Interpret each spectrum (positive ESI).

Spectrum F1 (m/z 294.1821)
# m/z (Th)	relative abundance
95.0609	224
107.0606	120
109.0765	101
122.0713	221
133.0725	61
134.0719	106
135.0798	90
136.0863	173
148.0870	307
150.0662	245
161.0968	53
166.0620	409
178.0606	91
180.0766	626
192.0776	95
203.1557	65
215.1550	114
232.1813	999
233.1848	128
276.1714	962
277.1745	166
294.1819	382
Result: Fragments: 276.1714 C15H22N3O2+, 232.1813 C14H22N3+, 180.0766 C8H10N3O2+, 166.0620 C7H8N3O2+, 150.0662 C7H8N3O+, 148.0870 C8H10N3+. Best ion formula, uncertain: C15H24N3O3+. Observed at 252 s.

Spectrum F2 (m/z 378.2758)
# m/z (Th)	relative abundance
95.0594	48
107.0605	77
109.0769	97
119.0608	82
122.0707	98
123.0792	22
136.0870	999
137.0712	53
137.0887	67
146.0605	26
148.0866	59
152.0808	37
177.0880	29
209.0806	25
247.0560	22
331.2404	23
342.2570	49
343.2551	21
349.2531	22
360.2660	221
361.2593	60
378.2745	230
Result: Assigned ions: 360.2660 C21H34N3O2+, 136.0870 C7H10N3+, 122.0707 C6H8N3+. Best formula C21H35N3O3 as [M+H]+; not identified further. Observed at 275 s.

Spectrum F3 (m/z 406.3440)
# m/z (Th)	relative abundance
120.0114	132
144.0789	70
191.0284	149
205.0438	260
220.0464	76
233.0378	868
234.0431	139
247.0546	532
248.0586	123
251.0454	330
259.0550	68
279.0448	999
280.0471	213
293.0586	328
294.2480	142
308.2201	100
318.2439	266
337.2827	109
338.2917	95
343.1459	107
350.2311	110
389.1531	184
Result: Unassigned. Observed at 276 s.

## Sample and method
Instrument: maXis
Material: synthetic N-acyl amide mixture from C22:2 fatty acid
Run type: standard
Method: LC-MS/MS positive mode, maXis Q-ToF
Dataset: Synthetic mixtures of acyl amides
